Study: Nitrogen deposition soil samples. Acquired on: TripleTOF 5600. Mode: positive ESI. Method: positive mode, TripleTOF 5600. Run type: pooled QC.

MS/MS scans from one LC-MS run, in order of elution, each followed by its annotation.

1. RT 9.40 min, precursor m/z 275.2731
53.040=56 C4H5+, 55.055=114 C4H7+,
57.072=87, 65.040=140 C5H5+,
67.057=330, 77.037=220 C6H5+,
79.056=343 C6H7+, 81.070=295 C6H9+,
91.055=110 C7H7+, 93.070=999 C7H9+,
95.087=413 C7H11+, 105.076=158,
107.087=199 C8H11+, 109.104=80,
121.098=212, 135.115=202,
219.212=57 C16H27+, 275.272=511 C20H35+ (precursor)
Annotation: Ion formula C20H35+; adduct and structure open.

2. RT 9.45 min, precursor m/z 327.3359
55.057=126, 57.073=134,
69.071=218 C5H9+, 81.071=167 C6H9+,
83.086=212 C6H11+, 93.071=116 C7H9+,
95.086=167 C7H11+, 97.102=198 C7H13+,
100.077=78 C5H10NO+, 107.085=119 C8H11+,
109.101=112 C8H13+, 111.116=99 C8H15+,
121.103=128 C9H13+, 135.117=151 C10H15+,
149.132=99 C11H17+, 275.272=295,
293.285=343, 310.309=999 C20H40NO+
Annotation: Ion C20H43N2O+, likely [M+H]+ of C20H42N2O; structure open.

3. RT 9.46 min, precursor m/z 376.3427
43.059=71, 57.071=92,
67.055=166, 69.070=56,
71.086=68 C5H11+, 81.071=98 C6H9+,
83.086=74 C6H11+, 85.102=187 C6H13+,
95.087=184 C7H11+, 97.105=27,
99.115=20 C7H15+, 109.103=134 C8H13+,
111.118=79 C8H15+, 113.132=14 C8H17+,
137.128=48, 267.267=399 C18H35O+,
341.306=999 C21H41O3+, 341.327=38
Annotation: Tentative: MG 18:0 (C21H42O4, [M+NH4]+).

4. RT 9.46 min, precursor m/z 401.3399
69.072=57 C5H9+, 81.071=92 C6H9+,
91.056=65 C7H7+, 93.075=83,
95.085=62 C7H11+, 105.073=62,
107.047=35, 107.086=40 C8H11+,
109.105=36, 119.087=37 C9H11+,
157.098=65, 173.134=34 C13H17+,
239.180=100, 253.198=55,
325.295=62, 365.316=49,
383.329=302 C27H43O+, 401.343=999 C27H45O2+ (precursor)
Annotation: Ion formula C27H45O2+; adduct and structure open. Likely class: Steroids and steroid derivatives.
Structure candidates for C27H44O2 [M+H]+, most likely first: alfacalcidol, C=C1C(=CC=C2CCCC3(C)C2CCC3C(C)CCCC(C)C)CC(O)CC1O: 0.47; cholesta-5,7-dien-3beta,25-diol, CC(CCCC(C)(C)O)C1CCC2C3=CC=C4CC(O)CCC4(C)C3CCC21C: 0.04; 7-Oxocholesterol, CC(C)CCCC(C)C1CCC2C3C(=O)C=C4CC(O)CCC4(C)C3CCC12C: 0.04; something else: 0.45

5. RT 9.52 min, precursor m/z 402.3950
81.072=495, 83.083=345,
85.101=450 C6H13+, 93.070=228 C7H9+,
95.085=337 C7H11+, 97.062=327,
111.119=316, 121.102=330 C9H13+,
135.115=147, 139.116=168,
149.131=174 C11H17+, 163.143=161,
251.232=150, 255.234=202,
331.334=172 C24H43+, 331.347=172,
349.348=999 C24H45O+, 367.349=424
Annotation: Ion formula C24H52NO3+; adduct and structure open. Another ion of the same compound would help confirm this.

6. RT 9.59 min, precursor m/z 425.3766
81.071=429 C6H9+, 93.071=575 C7H9+,
95.086=861 C7H11+, 109.104=746,
119.085=650 C9H11+, 121.101=525 C9H13+,
135.044=811, 135.118=553 C10H15+,
137.135=380, 159.115=559,
161.134=368 C12H17+, 175.150=361 C13H19+,
205.197=609 C15H25+, 215.187=401,
229.192=362, 231.206=467,
275.273=510 C20H35+, 407.364=999 C30H47+
Annotation: Ion formula C30H49O+; adduct and structure open. Likely class: Prenol lipids.
Structure candidates, most likely first: Lupenone, C=C(C)C1CCC2(C)CCC3(C)C(CCC4C5(C)CCC(=O)C(C)(C)C5CCC43C)C12 as [M+H]+: 0.07; Protopanaxadiol, CC(C)=CCCC(C)(O)C1CCC2(C)C1C(O)CC1C3(C)CCC(O)C(C)(C)C3CCC12C as [M+H-2H2O]+: 0.06; something else: 0.87

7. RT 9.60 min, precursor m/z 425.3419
69.072=58, 95.086=143 C7H11+,
107.087=95 C8H11+, 109.104=73,
119.084=76 C9H11+, 121.065=68 C8H9O+,
121.101=118 C9H13+, 133.100=63 C10H13+,
135.046=130 C8H7O2+, 135.118=89 C10H15+,
161.132=78 C12H17+, 163.076=56 C10H11O2+,
173.092=80, 175.149=61 C13H19+,
189.168=57, 407.336=71 C29H43O+,
407.366=133, 425.345=999 C29H45O2+ (precursor)
Annotation: Ion formula C29H45O2+; adduct and structure open.

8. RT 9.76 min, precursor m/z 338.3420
55.056=375, 57.072=370 C4H9+,
69.072=941 C5H9+, 71.087=351 C5H11+,
81.071=631 C6H9+, 83.087=946 C6H11+,
93.070=416 C7H9+, 95.086=661 C7H11+,
97.102=814 C7H13+, 100.076=313 C5H10NO+,
107.086=356 C8H11+, 109.101=428 C8H13+,
121.101=437 C9H13+, 135.117=455 C10H15+,
149.132=319 C11H17+, 303.303=569 C22H39+,
321.314=682 C22H41O+, 338.340=999 C22H44NO+ (precursor)
Annotation: Ion formula C22H44NO+; adduct and structure open. Likely class: Fatty Acyls.
